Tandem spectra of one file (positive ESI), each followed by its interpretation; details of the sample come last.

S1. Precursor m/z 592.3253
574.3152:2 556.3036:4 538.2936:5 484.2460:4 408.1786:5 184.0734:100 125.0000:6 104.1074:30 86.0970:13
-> Ion C28H51NO10P+, likely [M+H]+ of C28H50NO10P; structure open. This ion alone may not settle the call. Estimated probability 0.91. RT 225 s.
Fragment ions: 556.3036 C28H47NO8P+; 538.2936 C28H45NO7P+; 408.1786 C17H31NO8P+; 184.0734 C5H15NO4P+; 125.0000 C2H6O4P+; 104.1074 C5H14NO+; 86.0970 C5H12N+

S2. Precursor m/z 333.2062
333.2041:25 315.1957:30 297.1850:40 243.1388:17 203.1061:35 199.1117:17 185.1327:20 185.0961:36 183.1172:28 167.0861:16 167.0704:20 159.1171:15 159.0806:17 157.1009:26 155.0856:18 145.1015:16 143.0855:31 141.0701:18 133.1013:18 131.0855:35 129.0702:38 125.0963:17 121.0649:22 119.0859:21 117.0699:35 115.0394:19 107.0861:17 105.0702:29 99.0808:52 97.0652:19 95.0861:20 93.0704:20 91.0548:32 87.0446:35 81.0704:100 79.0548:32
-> The ion is C20H29O4+. Estimated probability 1.00. RT 222 s.
Fragment ions: 333.2041 precursor; 315.1957 C20H27O3+; 297.1850 C20H25O2+; 243.1388 C16H19O2+; 199.1117 C14H15O+; 185.1327 C14H17+; 185.0961 C13H13O+; 183.1172 C14H15+; 167.0861 C13H11+; 167.0704 C9H11O3+; 159.1171 C12H15+; 159.0806 C11H11O+; 157.1009 C12H13+; 155.0856 C12H11+; 145.1015 C11H13+; 143.0855 C11H11+; 141.0701 C11H9+; 133.1013 C10H13+; 131.0855 C10H11+; 129.0702 C10H9+; 125.0963 C8H13O+; 121.0649 C8H9O+; 119.0859 C9H11+; 117.0699 C9H9+; 115.0394 C5H7O3+; 107.0861 C8H11+; 105.0702 C8H9+; 99.0808 C6H11O+; 97.0652 C6H9O+; 95.0861 C7H11+; 93.0704 C7H9+; 91.0548 C7H7+; 87.0446 C4H7O2+; 81.0704 C6H9+; 79.0548 C6H7+

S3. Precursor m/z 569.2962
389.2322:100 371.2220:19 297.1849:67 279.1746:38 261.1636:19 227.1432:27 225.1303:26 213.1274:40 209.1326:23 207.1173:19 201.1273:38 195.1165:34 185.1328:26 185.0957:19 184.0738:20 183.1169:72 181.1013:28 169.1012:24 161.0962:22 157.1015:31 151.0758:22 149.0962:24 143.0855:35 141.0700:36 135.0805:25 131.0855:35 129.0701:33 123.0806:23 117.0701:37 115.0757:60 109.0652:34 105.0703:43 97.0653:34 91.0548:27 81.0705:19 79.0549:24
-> The ion is C29H45O11+. Estimated probability 0.94. RT 230 s.
Fragment ions: 389.2322 C23H33O5+; 371.2220 C23H31O4+; 297.1849 C20H25O2+; 279.1746 C20H23O+; 227.1432 C16H19O+; 213.1274 C15H17O+; 209.1326 C16H17+; 207.1173 C16H15+; 201.1273 C14H17O+; 195.1165 C15H15+; 185.1328 C14H17+; 185.0957 C13H13O+; 184.0738 C9H12O4+•; 183.1169 C14H15+; 181.1013 C14H13+; 169.1012 C13H13+; 161.0962 C11H13O+; 157.1015 C12H13+; 151.0758 C9H11O2+; 149.0962 C10H13O+; 143.0855 C11H11+; 141.0700 C11H9+; 135.0805 C9H11O+; 131.0855 C10H11+; 129.0701 C10H9+; 123.0806 C8H11O+; 117.0701 C9H9+; 115.0757 C6H11O2+; 109.0652 C7H9O+; 105.0703 C8H9+; 97.0653 C6H9O+; 91.0548 C7H7+; 81.0705 C6H9+; 79.0549 C6H7+

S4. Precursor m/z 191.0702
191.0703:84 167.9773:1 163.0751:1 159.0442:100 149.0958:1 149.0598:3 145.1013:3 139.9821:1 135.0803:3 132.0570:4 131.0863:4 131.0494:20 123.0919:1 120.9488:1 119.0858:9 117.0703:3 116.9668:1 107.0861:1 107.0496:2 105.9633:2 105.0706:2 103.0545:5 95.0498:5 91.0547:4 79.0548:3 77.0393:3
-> The ion is C11H11O3+. Estimated probability 1.00. RT 225 s.
Fragment ions: 191.0703 precursor; 159.0442 C10H7O2+; 131.0494 C9H7O+; 119.0858 C9H11+; 103.0545 C8H7+; 95.0498 C6H7O+

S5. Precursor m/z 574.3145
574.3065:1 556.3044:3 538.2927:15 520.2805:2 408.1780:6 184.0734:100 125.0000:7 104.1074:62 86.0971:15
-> Ion C28H49NO9P+, likely [M+H]+ of C28H48NO9P; structure open. Estimated probability 0.91. RT 247 s.
Fragment ions: 538.2927 C28H45NO7P+; 408.1780 C17H31NO8P+; 184.0734 C5H15NO4P+; 125.0000 C2H6O4P+; 104.1074 C5H14NO+; 86.0971 C5H12N+

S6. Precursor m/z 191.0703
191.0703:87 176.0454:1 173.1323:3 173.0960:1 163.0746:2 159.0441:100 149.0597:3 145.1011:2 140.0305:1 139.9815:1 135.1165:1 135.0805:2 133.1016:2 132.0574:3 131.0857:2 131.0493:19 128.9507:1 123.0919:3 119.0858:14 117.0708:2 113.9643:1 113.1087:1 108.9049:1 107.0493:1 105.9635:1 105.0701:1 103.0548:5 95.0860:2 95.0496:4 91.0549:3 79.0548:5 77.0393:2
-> The ion is C11H11O3+. Estimated probability 1.00. RT 237 s.
Fragment ions: 191.0703 precursor; 159.0441 C10H7O2+; 131.0493 C9H7O+; 119.0858 C9H11+; 103.0548 C8H7+; 95.0496 C6H7O+; 79.0548 C6H7+

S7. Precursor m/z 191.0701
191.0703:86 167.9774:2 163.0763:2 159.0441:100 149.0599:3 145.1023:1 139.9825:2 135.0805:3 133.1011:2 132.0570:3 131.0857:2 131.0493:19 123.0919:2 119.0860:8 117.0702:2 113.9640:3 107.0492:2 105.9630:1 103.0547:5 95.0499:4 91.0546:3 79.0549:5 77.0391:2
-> The ion is C11H11O3+. Estimated probability 1.00. RT 232 s.
Fragment ions: 191.0703 precursor; 159.0441 C10H7O2+; 131.0493 C9H7O+; 119.0860 C9H11+; 103.0547 C8H7+; 95.0499 C6H7O+; 79.0549 C6H7+

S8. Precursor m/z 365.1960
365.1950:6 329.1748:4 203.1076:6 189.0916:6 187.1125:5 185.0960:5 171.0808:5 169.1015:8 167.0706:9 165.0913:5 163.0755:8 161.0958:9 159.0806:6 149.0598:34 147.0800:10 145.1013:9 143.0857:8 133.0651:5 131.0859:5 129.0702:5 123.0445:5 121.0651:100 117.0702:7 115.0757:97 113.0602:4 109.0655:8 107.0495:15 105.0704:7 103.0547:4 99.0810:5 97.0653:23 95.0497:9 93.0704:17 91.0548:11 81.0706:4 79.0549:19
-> The ion is C20H29O6+. Estimated probability 0.99. RT 237 s.
Fragment ions: 365.1950 precursor; 203.1076 C13H15O2+; 189.0916 C12H13O2+; 187.1125 C13H15O+; 185.0960 C13H13O+; 171.0808 C12H11O+; 169.1015 C13H13+; 167.0706 C9H11O3+; 165.0913 C10H13O2+; 163.0755 C10H11O2+; 161.0958 C11H13O+; 159.0806 C11H11O+; 149.0598 C9H9O2+; 147.0800 C10H11O+; 145.1013 C11H13+; 143.0857 C11H11+; 133.0651 C9H9O+; 131.0859 C10H11+; 129.0702 C10H9+; 123.0445 C7H7O2+; 121.0651 C8H9O+; 117.0702 C9H9+; 115.0757 C6H11O2+; 113.0602 C6H9O2+; 109.0655 C7H9O+; 107.0495 C7H7O+; 105.0704 C8H9+; 103.0547 C8H7+; 99.0810 C6H11O+; 97.0653 C6H9O+; 95.0497 C6H7O+; 93.0704 C7H9+; 91.0548 C7H7+; 81.0706 C6H9+; 79.0549 C6H7+

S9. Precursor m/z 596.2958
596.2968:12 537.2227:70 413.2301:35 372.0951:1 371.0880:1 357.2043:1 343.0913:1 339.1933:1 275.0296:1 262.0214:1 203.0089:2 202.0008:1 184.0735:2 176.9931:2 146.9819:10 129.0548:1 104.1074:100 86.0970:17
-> Ion C28H48NNaO9P+, likely [M+Na]+ of C28H48NO9P; structure open. Estimated probability 0.99. RT 253 s.
Fragment ions: 596.2968 precursor; 537.2227 C25H39NaO9P+; 146.9819 C2H5NaO4P+; 104.1074 C5H14NO+; 86.0970 C5H12N+

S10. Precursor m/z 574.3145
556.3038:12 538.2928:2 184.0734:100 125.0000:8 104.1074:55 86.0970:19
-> Ion C28H49NO9P+, likely [M+H]+ of C28H48NO9P; structure open. Estimated probability 0.91. RT 258 s.
Fragment ions: 556.3038 C28H47NO8P+; 184.0734 C5H15NO4P+; 125.0000 C2H6O4P+; 104.1074 C5H14NO+; 86.0970 C5H12N+

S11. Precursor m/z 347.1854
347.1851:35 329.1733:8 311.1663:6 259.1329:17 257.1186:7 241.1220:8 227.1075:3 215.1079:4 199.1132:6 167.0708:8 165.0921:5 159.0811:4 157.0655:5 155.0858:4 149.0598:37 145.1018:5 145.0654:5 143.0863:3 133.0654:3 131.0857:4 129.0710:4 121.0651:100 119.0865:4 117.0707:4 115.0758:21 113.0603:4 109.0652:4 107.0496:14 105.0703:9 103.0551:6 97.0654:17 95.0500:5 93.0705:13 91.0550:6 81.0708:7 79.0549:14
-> The ion is C20H27O5+. Estimated probability 1.00. RT 239 s.
Fragment ions: 347.1851 precursor; 311.1663 C20H23O3+; 259.1329 C16H19O3+; 257.1186 C16H17O3+; 215.1079 C14H15O2+; 199.1132 C14H15O+; 167.0708 C9H11O3+; 165.0921 C10H13O2+; 157.0655 C11H9O+; 149.0598 C9H9O2+; 145.1018 C11H13+; 145.0654 C10H9O+; 129.0710 C10H9+; 121.0651 C8H9O+; 119.0865 C9H11+; 117.0707 C9H9+; 115.0758 C6H11O2+; 113.0603 C6H9O2+; 107.0496 C7H7O+; 105.0703 C8H9+; 103.0551 C8H7+; 97.0654 C6H9O+; 95.0500 C6H7O+; 93.0705 C7H9+; 91.0550 C7H7+; 81.0708 C6H9+; 79.0549 C6H7+

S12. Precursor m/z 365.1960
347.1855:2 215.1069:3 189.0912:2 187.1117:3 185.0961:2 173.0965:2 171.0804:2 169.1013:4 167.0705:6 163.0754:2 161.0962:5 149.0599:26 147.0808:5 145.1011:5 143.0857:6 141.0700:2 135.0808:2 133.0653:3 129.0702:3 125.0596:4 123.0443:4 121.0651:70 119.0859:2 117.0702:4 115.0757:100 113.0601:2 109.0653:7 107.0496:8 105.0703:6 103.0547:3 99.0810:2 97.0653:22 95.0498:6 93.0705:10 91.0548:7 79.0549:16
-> The ion is C20H29O6+. Estimated probability 0.99. RT 232 s.
Fragment ions: 169.1013 C13H13+; 167.0705 C9H11O3+; 161.0962 C11H13O+; 149.0599 C9H9O2+; 147.0808 C10H11O+; 145.1011 C11H13+; 143.0857 C11H11+; 121.0651 C8H9O+; 115.0757 C6H11O2+; 109.0653 C7H9O+; 107.0496 C7H7O+; 105.0703 C8H9+; 97.0653 C6H9O+; 95.0498 C6H7O+; 93.0705 C7H9+; 91.0548 C7H7+; 79.0549 C6H7+

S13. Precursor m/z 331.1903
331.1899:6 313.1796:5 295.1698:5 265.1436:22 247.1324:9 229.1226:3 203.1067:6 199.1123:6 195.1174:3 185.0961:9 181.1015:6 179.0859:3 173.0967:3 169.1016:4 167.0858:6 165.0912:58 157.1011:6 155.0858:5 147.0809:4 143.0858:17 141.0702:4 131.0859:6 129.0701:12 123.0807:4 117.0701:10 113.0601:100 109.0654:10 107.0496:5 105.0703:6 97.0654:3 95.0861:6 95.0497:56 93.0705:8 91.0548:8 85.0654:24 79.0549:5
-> The ion is C20H27O4+. Estimated probability 1.00. RT 257 s.
Fragment ions: 331.1899 precursor; 295.1698 C20H23O2+; 265.1436 C15H21O4+; 203.1067 C13H15O2+; 199.1123 C14H15O+; 185.0961 C13H13O+; 181.1015 C14H13+; 167.0858 C13H11+; 165.0912 C10H13O2+; 157.1011 C12H13+; 155.0858 C12H11+; 143.0858 C11H11+; 131.0859 C10H11+; 129.0701 C10H9+; 117.0701 C9H9+; 113.0601 C6H9O2+; 109.0654 C7H9O+; 107.0496 C7H7O+; 105.0703 C8H9+; 95.0861 C7H11+; 95.0497 C6H7O+; 93.0705 C7H9+; 91.0548 C7H7+; 85.0654 C5H9O+; 79.0549 C6H7+

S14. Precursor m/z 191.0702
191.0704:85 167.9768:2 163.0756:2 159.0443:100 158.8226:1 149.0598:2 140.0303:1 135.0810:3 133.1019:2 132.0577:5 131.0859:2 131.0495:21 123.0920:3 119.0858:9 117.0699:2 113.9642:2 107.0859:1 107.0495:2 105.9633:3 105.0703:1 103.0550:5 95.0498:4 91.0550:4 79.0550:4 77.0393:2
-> The ion is C11H11O3+. Estimated probability 1.00. RT 244 s.
Fragment ions: 191.0704 precursor; 159.0443 C10H7O2+; 131.0495 C9H7O+; 119.0858 C9H11+; 103.0550 C8H7+; 95.0498 C6H7O+

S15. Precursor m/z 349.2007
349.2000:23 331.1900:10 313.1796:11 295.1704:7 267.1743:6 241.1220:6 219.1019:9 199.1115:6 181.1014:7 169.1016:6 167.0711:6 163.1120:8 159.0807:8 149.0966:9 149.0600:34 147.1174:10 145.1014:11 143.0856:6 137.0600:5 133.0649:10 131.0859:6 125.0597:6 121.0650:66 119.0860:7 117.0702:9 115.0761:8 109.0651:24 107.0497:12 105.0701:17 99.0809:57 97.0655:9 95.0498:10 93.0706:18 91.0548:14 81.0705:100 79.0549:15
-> The ion is C20H29O5+. Estimated probability 1.00. RT 226 s.
Fragment ions: 349.2000 precursor; 295.1704 C20H23O2+; 267.1743 C19H23O+; 219.1019 C13H15O3+; 199.1115 C14H15O+; 181.1014 C14H13+; 169.1016 C13H13+; 167.0711 C9H11O3+; 163.1120 C11H15O+; 159.0807 C11H11O+; 149.0966 C10H13O+; 149.0600 C9H9O2+; 147.1174 C11H15+; 145.1014 C11H13+; 143.0856 C11H11+; 137.0600 C8H9O2+; 133.0649 C9H9O+; 131.0859 C10H11+; 125.0597 C7H9O2+; 121.0650 C8H9O+; 119.0860 C9H11+; 117.0702 C9H9+; 115.0761 C6H11O2+; 109.0651 C7H9O+; 107.0497 C7H7O+; 105.0701 C8H9+; 99.0809 C6H11O+; 97.0655 C6H9O+; 95.0498 C6H7O+; 93.0706 C7H9+; 91.0548 C7H7+; 81.0705 C6H9+; 79.0549 C6H7+

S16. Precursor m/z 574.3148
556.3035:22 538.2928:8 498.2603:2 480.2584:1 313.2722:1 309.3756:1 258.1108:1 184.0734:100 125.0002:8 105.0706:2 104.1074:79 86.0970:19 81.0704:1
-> Ion C28H49NO9P+, likely [M+H]+ of C28H48NO9P; structure open. Estimated probability 0.91. RT 242 s.
Fragment ions: 556.3035 C28H47NO8P+; 538.2928 C28H45NO7P+; 184.0734 C5H15NO4P+; 125.0002 C2H6O4P+; 104.1074 C5H14NO+; 86.0970 C5H12N+

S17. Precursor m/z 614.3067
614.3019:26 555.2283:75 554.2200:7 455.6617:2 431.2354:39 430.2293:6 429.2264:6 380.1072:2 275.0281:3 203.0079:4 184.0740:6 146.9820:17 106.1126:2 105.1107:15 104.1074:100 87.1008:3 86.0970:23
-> Ion C28H50NNaO10P+, likely [M+Na]+ of C28H50NO10P; structure open. Estimated probability 0.97. RT 220 s.
Fragment ions: 614.3019 precursor; 431.2354 C25H36O4P+; 146.9820 C2H5NaO4P+; 104.1074 C5H14NO+; 86.0970 C5H12N+
Chance of each structure for C28H50NO10P [M+Na]+: 2-(prostaglandin H2)-glycero-3-phosphocholine, CCCCCC(O)C=CC1C2CC(OO2)C1CC=CCCCC(=O)OC(CO)COP(=O)([O-])OCC[N+](C)(C)C 0.36; 2-(prostaglandin E2)-glycero-3-phosphocholine, CCCCCC(O)C=CC1C(O)CC(=O)C1CC=CCCCC(=O)OC(CO)COP(=O)([O-])OCC[N+](C)(C)C 0.22; none of these 0.42

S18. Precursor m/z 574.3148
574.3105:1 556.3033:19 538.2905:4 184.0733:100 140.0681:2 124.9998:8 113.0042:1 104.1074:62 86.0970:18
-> Ion C28H49NO9P+, likely [M+H]+ of C28H48NO9P; structure open. Estimated probability 0.91. RT 236 s.
Fragment ions: 574.3105 precursor; 556.3033 C28H47NO8P+; 184.0733 C5H15NO4P+; 124.9998 C2H6O4P+; 104.1074 C5H14NO+; 86.0970 C5H12N+

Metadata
Source: Stachytarpheta cayennensis
MS platform: Q Exactive
Preparation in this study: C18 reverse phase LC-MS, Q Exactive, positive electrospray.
Material: plant
Extract: methanol-water (4:1)
Method: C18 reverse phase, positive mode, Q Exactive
Latitude and longitude as deposited: 21.64 N, 158.07 W
Title: Waimea Supertransect Metabolomics samples
